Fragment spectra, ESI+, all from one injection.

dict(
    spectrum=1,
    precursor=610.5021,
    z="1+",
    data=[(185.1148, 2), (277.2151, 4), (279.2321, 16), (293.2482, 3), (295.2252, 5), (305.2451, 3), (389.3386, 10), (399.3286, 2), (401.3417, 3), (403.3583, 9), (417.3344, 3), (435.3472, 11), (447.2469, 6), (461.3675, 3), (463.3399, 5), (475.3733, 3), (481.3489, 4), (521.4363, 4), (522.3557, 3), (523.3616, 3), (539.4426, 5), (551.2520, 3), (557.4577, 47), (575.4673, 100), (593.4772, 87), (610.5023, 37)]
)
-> Likely formula C36H64O6 ([M+NH4]+, ion C36H68NO6+). RT 110 s.
Assigned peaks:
m/z 277.2151 C18H29O2+
m/z 279.2321 C18H31O2+
m/z 295.2252 C18H31O3+
m/z 389.3386 C26H45O2+
m/z 403.3583 C27H47O2+
m/z 435.3472 C27H47O4+
m/z 539.4426 C36H59O3+ (loss of H9NO3)
m/z 557.4577 C36H61O4+ (loss of 2 H2O + NH3)
m/z 575.4673 C36H63O5+ (loss of H2O + NH3)
m/z 593.4772 C36H65O6+ (loss of NH3)
m/z 610.5023 precursor

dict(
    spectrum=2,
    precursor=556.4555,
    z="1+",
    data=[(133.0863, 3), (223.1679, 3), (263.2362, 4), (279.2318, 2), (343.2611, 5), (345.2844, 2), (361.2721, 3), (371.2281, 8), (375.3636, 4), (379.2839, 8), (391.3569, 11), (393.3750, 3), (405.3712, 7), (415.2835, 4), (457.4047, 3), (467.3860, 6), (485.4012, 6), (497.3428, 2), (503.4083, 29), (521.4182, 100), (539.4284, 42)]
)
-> Ion C32H62NO6+; neutral C32H58O6, RDBE 4; structure open. RT 92 s.
Assigned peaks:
m/z 263.2362 C18H31O+
m/z 391.3569 C26H47O2+
m/z 405.3712 C27H49O2+
m/z 467.3860 C32H51O2+ (loss of H11NO4)
m/z 485.4012 C32H53O3+ (loss of H9NO3)
m/z 503.4083 C32H55O4+ (loss of 2 H2O + NH3)
m/z 521.4182 C32H57O5+ (loss of H2O + NH3)
m/z 539.4284 C32H59O6+ (loss of NH3)

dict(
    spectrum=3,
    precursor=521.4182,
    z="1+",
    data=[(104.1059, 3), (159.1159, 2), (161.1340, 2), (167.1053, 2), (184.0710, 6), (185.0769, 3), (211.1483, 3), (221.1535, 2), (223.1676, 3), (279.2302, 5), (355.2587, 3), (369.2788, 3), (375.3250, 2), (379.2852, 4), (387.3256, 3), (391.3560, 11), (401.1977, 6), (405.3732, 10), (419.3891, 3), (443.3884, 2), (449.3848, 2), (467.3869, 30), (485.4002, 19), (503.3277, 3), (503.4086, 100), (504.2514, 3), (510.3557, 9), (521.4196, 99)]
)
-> Likely formula C32H56O5 ([M+H]+, ion C32H57O5+). Class: Steroids and steroid derivatives. RT 121 s.
Possible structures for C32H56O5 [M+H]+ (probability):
34% CCCCCCCCOC(=O)CCC(C)C1CCC2C3C(O)CC4CC(O)CCC4(C)C3CC(O)C12C
29% CC(C)CCCCCOC(=O)CCC(C)C1CCC2C3C(O)CC4CC(O)CCC4(C)C3CC(O)C12C
37% something else
Assigned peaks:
m/z 279.2302 C18H31O2+
m/z 391.3560 C26H47O2+
m/z 405.3732 C27H49O2+
m/z 467.3869 C32H51O2+ (loss of 3 H2O)
m/z 485.4002 C32H53O3+ (loss of 2 H2O)
m/z 503.4086 C32H55O4+ (loss of H2O)
m/z 521.4196 precursor

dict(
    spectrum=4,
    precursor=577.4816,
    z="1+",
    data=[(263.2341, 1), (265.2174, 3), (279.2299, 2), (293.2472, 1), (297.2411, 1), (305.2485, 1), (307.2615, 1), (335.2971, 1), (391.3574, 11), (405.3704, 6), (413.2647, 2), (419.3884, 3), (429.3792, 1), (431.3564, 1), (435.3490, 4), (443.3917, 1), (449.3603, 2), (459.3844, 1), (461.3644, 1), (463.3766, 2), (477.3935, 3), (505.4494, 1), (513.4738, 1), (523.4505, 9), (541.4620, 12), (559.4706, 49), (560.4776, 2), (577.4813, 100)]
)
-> Best ion formula, uncertain: C36H65O5+. RT 211 s.
Assigned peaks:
m/z 265.2174 C17H29O2+
m/z 391.3574 C26H47O2+
m/z 405.3704 C27H49O2+
m/z 419.3884 C28H51O2+
m/z 435.3490 C27H47O4+
m/z 463.3766 C29H51O4+
m/z 477.3935 C30H53O4+
m/z 523.4505 C36H59O2+ (loss of 3 H2O)
m/z 541.4620 C36H61O3+ (loss of 2 H2O)
m/z 559.4706 C36H63O4+ (loss of H2O)
m/z 577.4813 precursor

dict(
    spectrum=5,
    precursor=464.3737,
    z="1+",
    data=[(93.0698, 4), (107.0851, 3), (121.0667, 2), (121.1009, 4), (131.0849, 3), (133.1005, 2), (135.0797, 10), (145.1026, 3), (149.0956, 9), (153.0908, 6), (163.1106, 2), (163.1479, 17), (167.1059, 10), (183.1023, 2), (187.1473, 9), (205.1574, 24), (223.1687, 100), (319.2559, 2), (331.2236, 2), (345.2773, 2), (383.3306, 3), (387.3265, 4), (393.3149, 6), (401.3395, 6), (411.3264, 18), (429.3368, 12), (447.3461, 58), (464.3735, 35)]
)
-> Best ion formula, uncertain: C28H50NO4+. RT 96 s.
Assigned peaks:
m/z 93.0698 C7H9+
m/z 135.0797 C9H11O+
m/z 149.0956 C10H13O+
m/z 153.0908 C9H13O2+
m/z 163.1479 C12H19+
m/z 167.1059 C10H15O2+
m/z 187.1473 C14H19+
m/z 205.1574 C14H21O+
m/z 223.1687 C14H23O2+
m/z 387.3265 C26H43O2+ (loss of C2H7NO2)
m/z 393.3149 C28H41O+ (loss of H9NO3)
m/z 401.3395 C27H45O2+ (loss of CH5NO2)
m/z 411.3264 C28H43O2+ (loss of 2 H2O + NH3)
m/z 429.3368 C28H45O3+ (loss of H2O + NH3)
m/z 447.3461 C28H47O4+ (loss of NH3)
m/z 464.3735 precursor

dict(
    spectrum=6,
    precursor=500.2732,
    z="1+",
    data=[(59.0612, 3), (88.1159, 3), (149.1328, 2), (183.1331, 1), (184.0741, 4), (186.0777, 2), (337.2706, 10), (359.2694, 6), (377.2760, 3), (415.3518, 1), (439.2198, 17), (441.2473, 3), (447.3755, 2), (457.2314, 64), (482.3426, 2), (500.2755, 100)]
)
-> Lipid LPE 18:2 (C23H44NO7P, [M+Na]+); chains and positions are not fixed. RT 91 s.
Assigned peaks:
m/z 337.2706 C19H38NaO3+
m/z 439.2198 C21H37NaO6P+ (loss of C2H7NO)
m/z 457.2314 C21H39NaO7P+ (loss of C2H5N)
m/z 500.2755 precursor

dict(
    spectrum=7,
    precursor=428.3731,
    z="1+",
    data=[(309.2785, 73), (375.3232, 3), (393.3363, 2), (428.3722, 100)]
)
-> The ion is C25H50NO4+. RT 136 s.
Assigned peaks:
m/z 309.2785 C20H37O2+
m/z 428.3722 precursor

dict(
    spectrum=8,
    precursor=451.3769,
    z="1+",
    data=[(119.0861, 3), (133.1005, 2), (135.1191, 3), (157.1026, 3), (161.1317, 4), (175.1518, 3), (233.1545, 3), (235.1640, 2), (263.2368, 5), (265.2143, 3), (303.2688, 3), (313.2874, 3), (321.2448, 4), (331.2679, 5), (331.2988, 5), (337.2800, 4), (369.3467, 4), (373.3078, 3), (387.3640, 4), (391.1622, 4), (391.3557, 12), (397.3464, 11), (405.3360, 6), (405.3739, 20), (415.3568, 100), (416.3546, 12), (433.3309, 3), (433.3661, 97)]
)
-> Best ion formula, uncertain: C28H51O4+. This ion alone may not settle the call. RT 93 s.
Assigned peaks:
m/z 161.1317 C12H17+
m/z 263.2368 C18H31O+
m/z 331.2988 C23H39O+
m/z 387.3640 C27H47O+ (loss of CH2O2 + H2O)
m/z 391.3557 C26H47O2+ (loss of C2H4O2)
m/z 397.3464 C28H45O+ (loss of 3 H2O)
m/z 405.3360 C26H45O3+ (loss of C2H6O)
m/z 405.3739 C27H49O2+ (loss of CH2O2)
m/z 415.3568 C28H47O2+ (loss of 2 H2O)
m/z 433.3661 C28H49O3+ (loss of H2O)

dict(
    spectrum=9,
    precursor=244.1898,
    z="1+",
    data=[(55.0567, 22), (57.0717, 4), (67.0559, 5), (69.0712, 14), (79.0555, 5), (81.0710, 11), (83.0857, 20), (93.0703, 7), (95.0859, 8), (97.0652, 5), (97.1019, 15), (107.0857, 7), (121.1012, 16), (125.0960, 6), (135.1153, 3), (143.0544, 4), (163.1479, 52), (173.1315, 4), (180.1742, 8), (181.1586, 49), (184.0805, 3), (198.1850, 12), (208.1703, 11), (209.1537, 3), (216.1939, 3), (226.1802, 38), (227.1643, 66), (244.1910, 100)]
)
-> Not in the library, but it fragments like Brassylic acid (O=C(O)CCCCCCCCCCCC(=O)O) offset by -0.9840 = +HN -O. 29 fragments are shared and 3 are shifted. Ion C13H26NO3+, neutral C13H25NO3. The scaffold is a hypothesis. RT 199 s.
Assigned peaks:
m/z 81.0710 C6H9+
m/z 83.0857 C6H11+
m/z 93.0703 C7H9+
m/z 95.0859 C7H11+
m/z 97.0652 C6H9O+
m/z 97.1019 C7H13+
m/z 107.0857 C8H11+
m/z 121.1012 C9H13+
m/z 125.0960 C8H13O+
m/z 163.1479 C12H19+ (loss of CH7NO3)
m/z 173.1315 C13H17+ (loss of H9NO3)
m/z 180.1742 C12H22N+ (loss of CH2O2 + H2O)
m/z 181.1586 C12H21O+ (loss of CH5NO2)
m/z 198.1850 C12H24NO+ (loss of CH2O2)
m/z 208.1703 C13H22NO+ (loss of 2 H2O)
m/z 209.1537 C13H21O2+ (loss of H2O + NH3)
m/z 226.1802 C13H24NO2+ (loss of H2O)
m/z 227.1643 C13H23O3+ (loss of NH3)
m/z 244.1910 precursor

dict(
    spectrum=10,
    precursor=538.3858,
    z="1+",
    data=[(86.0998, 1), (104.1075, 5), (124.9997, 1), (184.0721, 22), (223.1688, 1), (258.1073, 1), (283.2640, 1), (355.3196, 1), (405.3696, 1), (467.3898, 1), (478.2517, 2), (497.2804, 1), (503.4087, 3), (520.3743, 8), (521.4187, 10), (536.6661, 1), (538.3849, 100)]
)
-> Level 3: LPC 19:0 | C27H56NO7P | [M+H]+. The spectrum gives chain length, not branching or attachment site. RT 177 s.
Assigned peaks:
m/z 104.1075 C5H14NO+
m/z 184.0721 C5H15NO4P+
m/z 223.1688 C14H23O2+
m/z 283.2640 C18H35O2+
m/z 355.3196 C22H43O3+
m/z 520.3743 C27H55NO6P+ (loss of H2O)
m/z 538.3849 precursor

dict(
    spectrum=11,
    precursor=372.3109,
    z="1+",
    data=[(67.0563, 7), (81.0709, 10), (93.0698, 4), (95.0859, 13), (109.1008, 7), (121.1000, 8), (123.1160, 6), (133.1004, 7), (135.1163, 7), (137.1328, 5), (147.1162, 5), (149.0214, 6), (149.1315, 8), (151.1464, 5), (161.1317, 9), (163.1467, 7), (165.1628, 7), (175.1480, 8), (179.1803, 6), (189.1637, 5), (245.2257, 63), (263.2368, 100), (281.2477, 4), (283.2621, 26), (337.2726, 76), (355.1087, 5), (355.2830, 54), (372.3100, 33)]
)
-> The ion is C21H42NO4+. Class: Fatty Acyls. RT 138 s.
Assigned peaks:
m/z 81.0709 C6H9+
m/z 95.0859 C7H11+
m/z 109.1008 C8H13+
m/z 121.1000 C9H13+
m/z 123.1160 C9H15+
m/z 133.1004 C10H13+
m/z 135.1163 C10H15+
m/z 137.1328 C10H17+
m/z 147.1162 C11H15+
m/z 149.1315 C11H17+
m/z 161.1317 C12H17+
m/z 165.1628 C12H21+
m/z 175.1480 C13H19+
m/z 179.1803 C13H23+
m/z 189.1637 C14H21+
m/z 245.2257 C18H29+
m/z 263.2368 C18H31O+
m/z 281.2477 C18H33O2+ (loss of C3H9NO2)
m/z 283.2621 C18H35O2+ (loss of C3H7NO2)
m/z 337.2726 C21H37O3+ (loss of H2O + NH3)
m/z 355.2830 C21H39O4+ (loss of NH3)
m/z 372.3100 precursor

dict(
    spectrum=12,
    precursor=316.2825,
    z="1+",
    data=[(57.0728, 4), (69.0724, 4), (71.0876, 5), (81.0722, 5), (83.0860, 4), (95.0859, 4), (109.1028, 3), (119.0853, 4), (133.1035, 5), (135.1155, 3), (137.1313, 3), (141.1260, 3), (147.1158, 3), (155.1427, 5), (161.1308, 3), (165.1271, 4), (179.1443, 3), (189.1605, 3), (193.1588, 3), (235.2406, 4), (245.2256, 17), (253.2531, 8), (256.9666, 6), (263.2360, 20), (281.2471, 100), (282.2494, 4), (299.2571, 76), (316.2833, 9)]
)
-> Likely formula C18H34O3 ([M+NH4]+, ion C18H38NO3+). Class: Fatty Acyls. RT 181 s.
Possible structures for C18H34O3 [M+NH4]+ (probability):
19% 10-Oxooctadecanoic acid, CCCCCCCCC(=O)CCCCCCCCC(=O)O
13% FA 18:1+1O, CCCCCCCCC1OC1CCCCCCCC(=O)O
10% 9-Oxooctadecanoic acid, CCCCCCCCCC(=O)CCCCCCCC(=O)O
3% 8-oxo-octadecanoic acid, CCCCCCCCCCC(=O)CCCCCCC(=O)O
3% 12-Oxooctadecanoic acid, CCCCCCC(=O)CCCCCCCCCCC(=O)O
52% something else
Assigned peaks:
m/z 83.0860 C6H11+
m/z 155.1427 C10H19O+
m/z 165.1271 C11H17O+
m/z 245.2256 C18H29+ (loss of H9NO3)
m/z 253.2531 C17H33O+ (loss of CH5NO2)
m/z 263.2360 C18H31O+ (loss of 2 H2O + NH3)
m/z 281.2471 C18H33O2+ (loss of H2O + NH3)
m/z 299.2571 C18H35O3+ (loss of NH3)
m/z 316.2833 precursor

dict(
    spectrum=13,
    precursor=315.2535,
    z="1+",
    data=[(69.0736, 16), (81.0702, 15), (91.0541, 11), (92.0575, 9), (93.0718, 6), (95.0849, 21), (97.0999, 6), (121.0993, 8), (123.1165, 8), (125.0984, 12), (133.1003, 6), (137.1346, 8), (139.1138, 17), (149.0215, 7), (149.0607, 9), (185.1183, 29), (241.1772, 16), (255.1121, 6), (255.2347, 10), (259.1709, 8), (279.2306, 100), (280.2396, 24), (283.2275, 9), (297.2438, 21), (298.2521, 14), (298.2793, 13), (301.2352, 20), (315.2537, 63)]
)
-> Likely formula C18H34O4 ([M+H]+, ion C18H35O4+). RT 143 s.
Assigned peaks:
m/z 81.0702 C6H9+
m/z 91.0541 C7H7+
m/z 95.0849 C7H11+
m/z 123.1165 C9H15+
m/z 133.1003 C10H13+
m/z 185.1183 C10H17O3+
m/z 279.2306 C18H31O2+ (loss of 2 H2O)
m/z 283.2275 C17H31O3+ (loss of CH4O)
m/z 297.2438 C18H33O3+ (loss of H2O)
m/z 301.2352 C17H33O4+ (loss of CH2)
m/z 315.2537 precursor

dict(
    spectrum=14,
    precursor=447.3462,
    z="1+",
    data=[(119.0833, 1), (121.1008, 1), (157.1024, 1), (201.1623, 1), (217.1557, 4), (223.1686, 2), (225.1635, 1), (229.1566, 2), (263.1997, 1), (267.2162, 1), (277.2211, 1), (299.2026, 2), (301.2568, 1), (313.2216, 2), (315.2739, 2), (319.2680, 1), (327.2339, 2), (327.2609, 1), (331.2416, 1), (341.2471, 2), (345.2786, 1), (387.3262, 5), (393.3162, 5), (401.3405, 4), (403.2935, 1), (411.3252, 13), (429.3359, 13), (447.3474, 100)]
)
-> The ion is C28H47O4+. RT 96 s.
Assigned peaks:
m/z 121.1008 C9H13+
m/z 201.1623 C15H21+
m/z 223.1686 C14H23O2+
m/z 225.1635 C17H21+
m/z 263.1997 C17H27O2+
m/z 331.2416 C25H31+
m/z 345.2786 C23H37O2+
m/z 387.3262 C26H43O2+ (loss of C2H4O2)
m/z 393.3162 C28H41O+ (loss of 3 H2O)
m/z 401.3405 C27H45O2+ (loss of CH2O2)
m/z 411.3252 C28H43O2+ (loss of 2 H2O)
m/z 429.3359 C28H45O3+ (loss of H2O)
m/z 447.3474 precursor

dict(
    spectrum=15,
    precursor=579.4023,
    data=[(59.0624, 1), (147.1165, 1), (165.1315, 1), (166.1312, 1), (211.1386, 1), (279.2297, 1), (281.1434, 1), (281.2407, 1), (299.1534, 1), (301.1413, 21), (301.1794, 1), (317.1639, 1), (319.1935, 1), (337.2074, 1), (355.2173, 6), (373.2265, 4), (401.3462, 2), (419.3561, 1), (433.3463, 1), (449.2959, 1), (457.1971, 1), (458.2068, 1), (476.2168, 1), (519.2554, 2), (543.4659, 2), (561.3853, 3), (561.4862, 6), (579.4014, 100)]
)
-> Unknown. RT 118 s.

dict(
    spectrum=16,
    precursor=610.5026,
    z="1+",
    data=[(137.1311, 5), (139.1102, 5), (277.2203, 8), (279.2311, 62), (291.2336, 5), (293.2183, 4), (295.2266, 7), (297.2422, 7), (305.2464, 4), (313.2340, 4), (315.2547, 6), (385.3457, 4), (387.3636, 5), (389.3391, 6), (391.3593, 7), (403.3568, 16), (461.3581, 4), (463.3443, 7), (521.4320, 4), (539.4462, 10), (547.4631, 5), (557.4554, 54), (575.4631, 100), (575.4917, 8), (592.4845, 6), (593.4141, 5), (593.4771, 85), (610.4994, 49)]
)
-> Likely formula C36H64O6 ([M+NH4]+, ion C36H68NO6+). RT 136 s.
Assigned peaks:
m/z 279.2311 C18H31O2+
m/z 291.2336 C19H31O2+
m/z 295.2266 C18H31O3+
m/z 297.2422 C18H33O3+
m/z 305.2464 C20H33O2+
m/z 387.3636 C27H47O+
m/z 389.3391 C26H45O2+
m/z 391.3593 C26H47O2+
m/z 403.3568 C27H47O2+
m/z 539.4462 C36H59O3+ (loss of H9NO3)
m/z 557.4554 C36H61O4+ (loss of 2 H2O + NH3)
m/z 575.4631 C36H63O5+ (loss of H2O + NH3)
m/z 593.4771 C36H65O6+ (loss of NH3)
m/z 610.4994 precursor

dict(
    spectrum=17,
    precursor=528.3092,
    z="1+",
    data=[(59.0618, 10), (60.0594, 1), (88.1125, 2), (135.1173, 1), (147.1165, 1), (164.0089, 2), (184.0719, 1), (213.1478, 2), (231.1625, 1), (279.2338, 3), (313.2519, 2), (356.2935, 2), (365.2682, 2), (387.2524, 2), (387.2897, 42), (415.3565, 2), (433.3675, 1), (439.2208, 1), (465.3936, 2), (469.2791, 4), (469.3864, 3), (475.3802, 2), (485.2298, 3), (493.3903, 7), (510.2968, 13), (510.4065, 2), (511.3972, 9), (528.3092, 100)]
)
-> Level 3: LPE 22:5 | C27H46NO7P | [M+H]+. RT 90 s.
Assigned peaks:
m/z 88.1125 C5H14N+
m/z 213.1478 C12H21O3+
m/z 356.2935 C24H38NO+
m/z 365.2682 C22H37O4+
m/z 387.2897 C25H39O3+
m/z 510.2968 C27H45NO6P+ (loss of H2O)
m/z 528.3092 precursor

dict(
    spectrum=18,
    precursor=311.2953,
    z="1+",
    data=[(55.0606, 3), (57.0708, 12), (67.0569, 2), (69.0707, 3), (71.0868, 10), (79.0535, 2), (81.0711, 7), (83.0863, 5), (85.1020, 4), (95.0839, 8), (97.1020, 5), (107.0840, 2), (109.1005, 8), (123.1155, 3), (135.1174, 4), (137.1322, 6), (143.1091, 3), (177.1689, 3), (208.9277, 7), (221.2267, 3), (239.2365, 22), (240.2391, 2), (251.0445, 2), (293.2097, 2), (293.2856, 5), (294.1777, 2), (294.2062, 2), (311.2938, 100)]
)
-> The ion is C20H39O2+. RT 237 s.
Assigned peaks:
m/z 57.0708 C4H9+
m/z 69.0707 C5H9+
m/z 79.0535 C6H7+
m/z 83.0863 C6H11+
m/z 85.1020 C6H13+
m/z 97.1020 C7H13+
m/z 109.1005 C8H13+
m/z 123.1155 C9H15+
m/z 135.1174 C10H15+
m/z 137.1322 C10H17+
m/z 221.2267 C16H29+ (loss of C4H10O2)
m/z 239.2365 C16H31O+ (loss of C4H8O)
m/z 293.2856 C20H37O+ (loss of H2O)
m/z 311.2938 precursor

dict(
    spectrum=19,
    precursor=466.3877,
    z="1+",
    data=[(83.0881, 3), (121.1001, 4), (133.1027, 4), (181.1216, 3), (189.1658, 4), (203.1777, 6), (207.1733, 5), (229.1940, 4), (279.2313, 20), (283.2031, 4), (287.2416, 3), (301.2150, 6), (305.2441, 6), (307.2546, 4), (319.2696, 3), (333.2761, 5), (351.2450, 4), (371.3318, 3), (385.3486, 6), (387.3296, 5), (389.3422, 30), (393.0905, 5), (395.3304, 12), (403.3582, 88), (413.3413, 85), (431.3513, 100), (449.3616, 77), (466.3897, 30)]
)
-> The ion is C28H52NO4+. RT 120 s.
Assigned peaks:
m/z 203.1777 C15H23+
m/z 207.1733 C14H23O+
m/z 279.2313 C18H31O2+
m/z 333.2761 C22H37O2+
m/z 385.3486 C27H45O+ (loss of CH7NO3)
m/z 389.3422 C26H45O2+ (loss of C2H7NO2)
m/z 395.3304 C28H43O+ (loss of H9NO3)
m/z 403.3582 C27H47O2+ (loss of CH5NO2)
m/z 413.3413 C28H45O2+ (loss of 2 H2O + NH3)
m/z 431.3513 C28H47O3+ (loss of H2O + NH3)
m/z 449.3616 C28H49O4+ (loss of NH3)
m/z 466.3897 precursor

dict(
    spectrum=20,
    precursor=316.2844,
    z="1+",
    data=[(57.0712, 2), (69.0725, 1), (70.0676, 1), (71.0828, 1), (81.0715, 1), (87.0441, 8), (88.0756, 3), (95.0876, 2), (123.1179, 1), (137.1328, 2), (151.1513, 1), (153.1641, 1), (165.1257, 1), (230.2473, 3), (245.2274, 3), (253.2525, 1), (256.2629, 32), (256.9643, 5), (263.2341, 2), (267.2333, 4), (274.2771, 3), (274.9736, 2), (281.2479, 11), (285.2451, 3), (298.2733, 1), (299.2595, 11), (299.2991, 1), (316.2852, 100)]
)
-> The ion is C18H38NO3+. RT 119 s.
Assigned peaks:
m/z 87.0441 C4H7O2+
m/z 88.0756 C4H10NO+
m/z 137.1328 C10H17+
m/z 230.2473 C14H32NO+ (loss of C4H6O2)
m/z 245.2274 C18H29+ (loss of H9NO3)
m/z 256.2629 C16H34NO+ (loss of C2H4O2)
m/z 267.2333 C17H31O2+ (loss of CH7NO)
m/z 281.2479 C18H33O2+ (loss of H2O + NH3)
m/z 299.2595 C18H35O3+ (loss of NH3)
m/z 316.2852 precursor

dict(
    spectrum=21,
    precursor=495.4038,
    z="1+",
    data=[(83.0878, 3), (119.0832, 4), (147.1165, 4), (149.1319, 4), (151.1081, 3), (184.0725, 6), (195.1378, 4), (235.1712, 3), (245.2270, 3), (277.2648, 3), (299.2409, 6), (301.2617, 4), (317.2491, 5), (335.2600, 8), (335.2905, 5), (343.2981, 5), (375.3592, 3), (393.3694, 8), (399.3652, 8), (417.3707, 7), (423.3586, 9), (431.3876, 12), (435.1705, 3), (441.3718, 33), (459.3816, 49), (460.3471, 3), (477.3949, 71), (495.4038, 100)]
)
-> Likely formula C30H54O5 ([M+H]+, ion C30H55O5+). RT 109 s.
Assigned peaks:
m/z 147.1165 C11H15+
m/z 149.1319 C11H17+
m/z 195.1378 C12H19O2+
m/z 245.2270 C18H29+
m/z 335.2600 C21H35O3+
m/z 375.3592 C26H47O+
m/z 393.3694 C26H49O2+
m/z 417.3707 C28H49O2+ (loss of C2H6O3)
m/z 423.3586 C30H47O+ (loss of H8O4)
m/z 431.3876 C29H51O2+ (loss of CH2O2 + H2O)
m/z 441.3718 C30H49O2+ (loss of 3 H2O)
m/z 459.3816 C30H51O3+ (loss of 2 H2O)
m/z 477.3949 C30H53O4+ (loss of H2O)
m/z 495.4038 precursor

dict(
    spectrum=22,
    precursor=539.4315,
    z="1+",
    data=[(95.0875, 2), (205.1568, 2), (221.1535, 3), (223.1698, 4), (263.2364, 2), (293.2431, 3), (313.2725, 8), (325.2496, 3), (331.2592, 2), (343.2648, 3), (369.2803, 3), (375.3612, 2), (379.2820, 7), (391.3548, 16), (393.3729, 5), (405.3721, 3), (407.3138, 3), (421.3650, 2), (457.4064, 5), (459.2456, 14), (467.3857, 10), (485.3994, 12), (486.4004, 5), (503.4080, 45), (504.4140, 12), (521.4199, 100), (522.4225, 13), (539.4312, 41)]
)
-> Likely formula C32H58O6 ([M+H]+, ion C32H59O6+). RT 96 s.
Possible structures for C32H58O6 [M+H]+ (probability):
11% 13,20-dioxodotriacontanedioic acid, O=C(O)CCCCCCCCCCCC(=O)CCCCCCC(=O)CCCCCCCCCCCC(=O)O
89% something else
Assigned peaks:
m/z 223.1698 C14H23O2+
m/z 313.2725 C19H37O3+
m/z 379.2820 C23H39O4+
m/z 391.3548 C26H47O2+
m/z 393.3729 C26H49O2+
m/z 457.4064 C31H53O2+ (loss of CH6O4)
m/z 467.3857 C32H51O2+ (loss of H8O4)
m/z 485.3994 C32H53O3+ (loss of 3 H2O)
m/z 503.4080 C32H55O4+ (loss of 2 H2O)
m/z 521.4199 C32H57O5+ (loss of H2O)
m/z 539.4312 precursor

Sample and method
Sample origin: Homo sapiens
Preparation in this study: Serum lipid extraction.
Material: serum
Method: LC-QTOF positive mode
Clinical group: benign multiple sclerosis
Dataset: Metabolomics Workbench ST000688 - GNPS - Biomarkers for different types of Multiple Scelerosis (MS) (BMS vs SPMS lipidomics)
